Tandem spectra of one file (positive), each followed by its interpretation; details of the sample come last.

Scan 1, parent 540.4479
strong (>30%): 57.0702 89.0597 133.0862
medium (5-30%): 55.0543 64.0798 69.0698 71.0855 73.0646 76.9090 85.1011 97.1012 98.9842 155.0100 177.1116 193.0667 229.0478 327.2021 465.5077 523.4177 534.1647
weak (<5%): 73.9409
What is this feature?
Likely formula C28H58O8 ([M+NH4]+, ion C28H62NO8+). Class: Organooxygen compounds. Confidence 0.92. Retention 8.8 min.
Chance of each structure for C28H58O8 [M+NH4]+: CCCCCCCCCCCCCCOCCOCCOCCOCCOCCOCCOCCO, p=0.53 | other, p=0.47
Peak assignments: m/z 55.0543 C4H7+ | m/z 57.0702 C4H9+ | m/z 69.0698 C5H9+ | m/z 71.0855 C5H11+ | m/z 73.0646 C4H9O+ | m/z 85.1011 C6H13+ | m/z 97.1012 C7H13+ | m/z 327.2021 C14H31O8+

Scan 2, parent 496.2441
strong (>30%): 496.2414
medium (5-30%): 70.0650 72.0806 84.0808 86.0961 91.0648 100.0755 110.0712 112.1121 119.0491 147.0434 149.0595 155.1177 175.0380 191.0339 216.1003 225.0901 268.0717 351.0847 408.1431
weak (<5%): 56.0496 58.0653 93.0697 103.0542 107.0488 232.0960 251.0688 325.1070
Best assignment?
Likely formula C27H33N3O6 ([M+H]+, ion C27H34N3O6+). Confidence 0.98. Retention 4.1 min.
Peak assignments: m/z 56.0496 C3H6N+ | m/z 58.0653 C3H8N+ | m/z 70.0650 C4H8N+ | m/z 72.0806 C4H10N+ | m/z 84.0808 C5H10N+ | m/z 86.0961 C5H12N+ | m/z 93.0697 C7H9+ | m/z 100.0755 C5H10NO+ | m/z 103.0542 C8H7+ | m/z 107.0488 C7H7O+ | m/z 110.0712 C5H8N3+ | m/z 112.1121 C7H14N+ | m/z 119.0491 C8H7O+ | m/z 147.0434 C9H7O2+ | m/z 149.0595 C9H9O2+ | m/z 155.1177 C8H15N2O+ | m/z 175.0380 C10H7O3+ | m/z 191.0339 C10H7O4+ | m/z 225.0901 C15H13O2+ | m/z 232.0960 C13H14NO3+ | m/z 251.0688 C14H9N3O2+• | m/z 268.0717 C14H10N3O3+ | m/z 325.1070 C19H17O5+ | m/z 351.0847 C18H13N3O5+• | m/z 408.1431 C23H22NO6+ loss of C4H12N2 | m/z 496.2414 precursor

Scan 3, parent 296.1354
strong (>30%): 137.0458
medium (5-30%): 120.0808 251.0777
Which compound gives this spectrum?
Likely formula C12H17N5O4 ([M+H]+, ion C12H18N5O4+). Confidence 0.88. Retention 1.7 min.
Peak assignments: m/z 120.0808 C8H10N+ | m/z 137.0458 C5H5N4O+ | m/z 251.0777 C10H11N4O4+ loss of C2H7N

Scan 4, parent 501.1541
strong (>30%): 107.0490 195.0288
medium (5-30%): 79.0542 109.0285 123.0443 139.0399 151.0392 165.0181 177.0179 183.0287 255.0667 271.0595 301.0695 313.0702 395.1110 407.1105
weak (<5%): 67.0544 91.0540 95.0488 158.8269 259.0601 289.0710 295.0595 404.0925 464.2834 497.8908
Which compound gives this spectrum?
Likely formula C29H24O8 ([M+H]+, ion C29H25O8+). Confidence 0.91. Retention 6.1 min.
Chance of each structure for C29H24O8 [M+H]+: gericudranin D, O=C1c2c(O)c(Cc3ccc(O)cc3)c(O)c(Cc3ccc(O)cc3)c2OC(c2ccc(O)cc2)C1O, p=0.13 | other, p=0.87
Peak assignments: m/z 67.0544 C5H7+ | m/z 79.0542 C6H7+ | m/z 91.0540 C7H7+ | m/z 95.0488 C6H7O+ | m/z 107.0490 C7H7O+ | m/z 109.0285 C6H5O2+ | m/z 123.0443 C7H7O2+ | m/z 139.0399 C7H7O3+ | m/z 151.0392 C8H7O3+ | m/z 165.0181 C8H5O4+ | m/z 177.0179 C9H5O4+ | m/z 183.0287 C8H7O5+ | m/z 195.0288 C9H7O5+ | m/z 259.0601 C14H11O5+ | m/z 271.0595 C15H11O5+ | m/z 289.0710 C15H13O6+ | m/z 295.0595 C17H11O5+ | m/z 301.0695 C16H13O6+ | m/z 313.0702 C17H13O6+ | m/z 395.1110 C22H19O7+

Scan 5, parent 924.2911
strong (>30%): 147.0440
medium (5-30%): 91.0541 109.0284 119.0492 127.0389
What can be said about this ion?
Likely formula C45H46O20 ([M+NH4]+, ion C45H50NO20+). Class: Carboxylic acids and derivatives. Confidence 0.96. Retention 5.7 min.
Chance of each structure for C45H46O20 [M+NH4]+: CC(=O)OCC1OC(OC2(COC(=O)C=Cc3ccc(O)cc3)OC(COC(=O)C=Cc3ccc(O)cc3)C(O)C2OC(=O)C=Cc2ccc(O)cc2)C(OC(C)=O)C(O)C1OC(C)=O (in silico), p=0.20 | other, p=0.80
Peak assignments: m/z 91.0541 C7H7+ | m/z 109.0284 C6H5O2+ | m/z 119.0492 C8H7O+ | m/z 127.0389 C6H7O3+ | m/z 147.0440 C9H7O2+

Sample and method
Sample origin: Mus musculus
Acquired on: Q Exactive
Preparation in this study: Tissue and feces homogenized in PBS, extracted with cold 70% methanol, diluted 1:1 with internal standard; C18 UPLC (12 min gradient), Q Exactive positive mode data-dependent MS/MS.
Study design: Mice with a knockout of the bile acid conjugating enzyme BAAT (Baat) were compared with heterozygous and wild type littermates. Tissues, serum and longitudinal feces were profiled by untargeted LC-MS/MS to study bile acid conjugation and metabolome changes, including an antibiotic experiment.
Extract: 70% methanol
Material: feces
Genotype: heterozygous Baat knockout
Dataset: BAAT knockout mouse metabolome
Tags: Mouse, bile acid, BAAT
